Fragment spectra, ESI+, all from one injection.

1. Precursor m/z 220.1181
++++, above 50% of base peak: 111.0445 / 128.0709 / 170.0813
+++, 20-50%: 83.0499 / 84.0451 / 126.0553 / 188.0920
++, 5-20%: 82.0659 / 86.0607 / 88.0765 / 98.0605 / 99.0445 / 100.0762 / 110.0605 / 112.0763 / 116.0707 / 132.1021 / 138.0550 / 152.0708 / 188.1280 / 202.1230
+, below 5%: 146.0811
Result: Ion C9H18NO5+, likely [M+H]+ of C9H17NO5; structure open. Class: Organooxygen compounds. RT = 1.4 min.
Assigned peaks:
  m/z 82.0659 C5H8N+
  m/z 83.0499 C5H7O+
  m/z 84.0451 C4H6NO+
  m/z 86.0607 C4H8NO+
  m/z 88.0765 C4H10NO+
  m/z 98.0605 C5H8NO+
  m/z 99.0445 C5H7O2+
  m/z 100.0762 C5H10NO+
  m/z 110.0605 C6H8NO+
  m/z 111.0445 C6H7O2+
  m/z 112.0763 C6H10NO+
  m/z 116.0707 C5H10NO2+
  m/z 126.0553 C6H8NO2+ (loss of C3H10O3)
  m/z 128.0709 C6H10NO2+ (loss of C3H8O3)
  m/z 132.1021 C6H14NO2+ (loss of C3H4O3)
  m/z 138.0550 C7H8NO2+ (loss of C2H10O3)
  m/z 146.0811 C6H12NO3+ (loss of C3H6O2)
  m/z 152.0708 C8H10NO2+ (loss of CH8O3)
  m/z 170.0813 C8H12NO3+ (loss of CH6O2)
  m/z 188.0920 C8H14NO4+ (loss of CH4O)

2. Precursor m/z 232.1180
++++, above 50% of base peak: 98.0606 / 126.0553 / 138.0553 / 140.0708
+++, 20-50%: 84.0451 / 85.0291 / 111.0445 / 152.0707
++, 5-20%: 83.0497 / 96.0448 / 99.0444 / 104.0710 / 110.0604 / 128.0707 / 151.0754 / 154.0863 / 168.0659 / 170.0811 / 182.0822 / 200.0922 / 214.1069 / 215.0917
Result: Ion formula C10H18NO5+; adduct and structure open. RT = 1.4 min.
Assigned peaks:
  m/z 83.0497 C5H7O+
  m/z 84.0451 C4H6NO+
  m/z 85.0291 C4H5O2+
  m/z 96.0448 C5H6NO+
  m/z 98.0606 C5H8NO+
  m/z 99.0444 C5H7O2+
  m/z 104.0710 C4H10NO2+
  m/z 110.0604 C6H8NO+
  m/z 111.0445 C6H7O2+
  m/z 126.0553 C6H8NO2+
  m/z 128.0707 C6H10NO2+
  m/z 138.0553 C7H8NO2+ (loss of C3H10O3)
  m/z 140.0708 C7H10NO2+ (loss of C3H8O3)
  m/z 151.0754 C9H11O2+ (loss of CH7NO3)
  m/z 152.0707 C8H10NO2+ (loss of C2H8O3)
  m/z 154.0863 C8H12NO2+ (loss of C2H6O3)
  m/z 168.0659 C8H10NO3+ (loss of C2H8O2)
  m/z 170.0811 C8H12NO3+ (loss of C2H6O2)
  m/z 182.0822 C9H12NO3+ (loss of CH6O2)
  m/z 200.0922 C9H14NO4+ (loss of CH4O)
  m/z 215.0917 C10H15O5+ (loss of NH3)

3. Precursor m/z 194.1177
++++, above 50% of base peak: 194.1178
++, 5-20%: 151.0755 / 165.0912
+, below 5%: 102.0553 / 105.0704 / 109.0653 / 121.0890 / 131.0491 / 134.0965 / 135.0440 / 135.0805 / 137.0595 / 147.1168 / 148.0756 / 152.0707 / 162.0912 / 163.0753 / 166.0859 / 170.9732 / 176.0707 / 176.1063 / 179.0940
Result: Ion C11H16NO2+, likely [M+H]+ of C11H15NO2; structure open. Class: Tetrahydroisoquinolines. RT = 1.4 min.
Assigned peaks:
  m/z 102.0553 C4H8NO2+ (loss of C7H8)
  m/z 105.0704 C8H9+ (loss of C3H7NO2)
  m/z 109.0653 C7H9O+ (loss of C4H7NO)
  m/z 121.0890 C8H11N+•
  m/z 131.0491 C9H7O+ (loss of C2H9NO)
  m/z 134.0965 C9H12N+ (loss of C2H4O2)
  m/z 135.0440 C8H7O2+ (loss of C3H9N)
  m/z 135.0805 C9H11O+ (loss of C2H5NO)
  m/z 137.0595 C8H9O2+ (loss of C3H7N)
  m/z 148.0756 C9H10NO+ (loss of C2H6O)
  m/z 151.0755 C9H11O2+ (loss of C2H5N)
  m/z 152.0707 C8H10NO2+ (loss of C3H6)
  m/z 162.0912 C10H12NO+ (loss of CH4O)
  m/z 163.0753 C10H11O2+ (loss of CH5N)
  m/z 165.0912 C10H13O2+ (loss of CH3N)
  m/z 166.0859 C9H12NO2+ (loss of C2H4)
  m/z 179.0940 C10H13NO2+•
  m/z 194.1178 C11H16NO2+ precursor
Possible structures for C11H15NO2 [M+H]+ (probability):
  0.22 7-methoxy-2-methyl-3,4-dihydro-1H-isoquinolin-6-ol, COc1cc2c(cc1O)CCN(C)C2
  0.15 Corypalline, COc1cc2c(cc1O)CN(C)CC2
  0.06 5-methoxy-2-methyl-3,4-dihydro-1H-isoquinolin-7-ol, COc1cc(O)cc2c1CCN(C)C2
  0.04 n-methylsalsolinol, CC1c2cc(O)c(O)cc2CCN1C
  0.53 other

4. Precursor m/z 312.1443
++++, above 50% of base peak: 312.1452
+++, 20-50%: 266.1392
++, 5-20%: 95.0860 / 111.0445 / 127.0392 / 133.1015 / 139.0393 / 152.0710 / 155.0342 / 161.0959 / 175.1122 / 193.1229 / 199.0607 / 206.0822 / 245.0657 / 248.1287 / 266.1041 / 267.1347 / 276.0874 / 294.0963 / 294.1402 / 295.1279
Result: Ion C15H22NO6+, likely [M+H]+ of C15H21NO6; structure open. RT = 1.4 min.
Assigned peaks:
  m/z 95.0860 C7H11+
  m/z 111.0445 C6H7O2+
  m/z 127.0392 C6H7O3+
  m/z 139.0393 C7H7O3+
  m/z 152.0710 C8H10NO2+
  m/z 155.0342 C7H7O4+
  m/z 161.0959 C11H13O+
  m/z 175.1122 C12H15O+
  m/z 193.1229 C12H17O2+
  m/z 199.0607 C9H11O5+
  m/z 206.0822 C11H12NO3+
  m/z 248.1287 C14H18NO3+ (loss of CH2O2 + H2O)
  m/z 266.1041 C13H16NO5+ (loss of C2H6O)
  m/z 266.1392 C14H20NO4+ (loss of CH2O2)
  m/z 312.1452 C15H22NO6+ precursor
Possible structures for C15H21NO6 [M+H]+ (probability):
  0.14 Domoic acid, CC(=CC=CC(C)C(=O)O)C1CNC(C(=O)O)C1CC(=O)O
  0.86 other

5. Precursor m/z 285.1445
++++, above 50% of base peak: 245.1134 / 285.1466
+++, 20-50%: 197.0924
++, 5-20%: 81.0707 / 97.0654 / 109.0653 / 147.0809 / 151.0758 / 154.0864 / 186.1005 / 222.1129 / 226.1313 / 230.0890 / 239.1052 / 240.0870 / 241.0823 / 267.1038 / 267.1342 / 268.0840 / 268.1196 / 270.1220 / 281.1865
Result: Best ion formula, uncertain: C13H21N2O5+. RT = 1.5 min.
Assigned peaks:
  m/z 81.0707 C6H9+
  m/z 97.0654 C6H9O+
  m/z 109.0653 C7H9O+
  m/z 147.0809 C10H11O+
  m/z 151.0758 C9H11O2+
  m/z 154.0864 C8H12NO2+
  m/z 197.0924 C9H13N2O3+ (loss of C4H8O2)
  m/z 222.1129 C12H16NO3+ (loss of CH5NO2)
  m/z 240.0870 C11H14NO5+ (loss of C2H7N)
  m/z 241.0823 C10H13N2O5+ (loss of C3H8)
  m/z 245.1134 C10H17N2O5+ (loss of C3H4)
  m/z 267.1342 C13H19N2O4+ (loss of H2O)
  m/z 268.1196 C13H18NO5+ (loss of NH3)
  m/z 270.1220 C12H18N2O5+•
  m/z 285.1466 C13H21N2O5+ precursor

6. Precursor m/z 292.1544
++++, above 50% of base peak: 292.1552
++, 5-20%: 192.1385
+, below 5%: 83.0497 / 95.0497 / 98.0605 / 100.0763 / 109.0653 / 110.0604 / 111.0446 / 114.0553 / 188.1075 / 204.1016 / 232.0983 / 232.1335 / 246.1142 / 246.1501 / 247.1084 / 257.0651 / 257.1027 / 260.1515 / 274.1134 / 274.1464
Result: Ion formula C16H22NO4+; adduct and structure open. RT = 1.5 min.
Assigned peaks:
  m/z 83.0497 C5H7O+
  m/z 95.0497 C6H7O+
  m/z 98.0605 C5H8NO+
  m/z 100.0763 C5H10NO+
  m/z 109.0653 C7H9O+
  m/z 110.0604 C6H8NO+
  m/z 111.0446 C6H7O2+
  m/z 114.0553 C5H8NO2+
  m/z 188.1075 C12H14NO+
  m/z 192.1385 C12H18NO+
  m/z 204.1016 C12H14NO2+ (loss of C4H8O2)
  m/z 232.0983 C13H14NO3+ (loss of C3H8O)
  m/z 232.1335 C14H18NO2+ (loss of C2H4O2)
  m/z 246.1142 C14H16NO3+ (loss of C2H6O)
  m/z 246.1501 C15H20NO2+ (loss of CH2O2)
  m/z 292.1552 C16H22NO4+ precursor

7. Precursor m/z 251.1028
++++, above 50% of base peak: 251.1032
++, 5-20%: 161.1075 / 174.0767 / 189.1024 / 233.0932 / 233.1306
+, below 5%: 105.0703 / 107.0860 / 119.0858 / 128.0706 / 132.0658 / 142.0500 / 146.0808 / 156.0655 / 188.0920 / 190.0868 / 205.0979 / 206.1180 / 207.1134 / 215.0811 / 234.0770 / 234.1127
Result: Ion formula C12H15N2O4+; adduct and structure open. RT = 1.5 min.
Assigned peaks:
  m/z 105.0703 C8H9+
  m/z 107.0860 C8H11+
  m/z 119.0858 C9H11+
  m/z 128.0706 C6H10NO2+
  m/z 132.0658 C5H10NO3+
  m/z 142.0500 C6H8NO3+
  m/z 146.0808 C6H12NO3+
  m/z 156.0655 C7H10NO3+ (loss of C5H5NO)
  m/z 161.1075 C10H13N2+ (loss of C2H2O4)
  m/z 174.0767 C7H12NO4+ (loss of C5H3N)
  m/z 189.1024 C11H13N2O+ (loss of CH2O3)
  m/z 190.0868 C11H12NO2+ (loss of CH3NO2)
  m/z 205.0979 C11H13N2O2+ (loss of CH2O2)
  m/z 207.1134 C11H15N2O2+ (loss of CO2)
  m/z 233.0932 C12H13N2O3+ (loss of H2O)
  m/z 234.0770 C12H12NO4+ (loss of NH3)
  m/z 251.1032 C12H15N2O4+ precursor

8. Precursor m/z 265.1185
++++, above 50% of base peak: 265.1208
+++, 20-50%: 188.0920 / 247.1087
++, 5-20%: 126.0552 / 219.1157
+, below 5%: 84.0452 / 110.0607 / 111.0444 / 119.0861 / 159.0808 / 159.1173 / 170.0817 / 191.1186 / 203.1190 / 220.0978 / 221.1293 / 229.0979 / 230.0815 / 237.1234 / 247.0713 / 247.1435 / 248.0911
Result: No annotation. RT = 1.5 min

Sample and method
Source given for the study: environmental samples
Mass spectrometer: Q Exactive
Preparation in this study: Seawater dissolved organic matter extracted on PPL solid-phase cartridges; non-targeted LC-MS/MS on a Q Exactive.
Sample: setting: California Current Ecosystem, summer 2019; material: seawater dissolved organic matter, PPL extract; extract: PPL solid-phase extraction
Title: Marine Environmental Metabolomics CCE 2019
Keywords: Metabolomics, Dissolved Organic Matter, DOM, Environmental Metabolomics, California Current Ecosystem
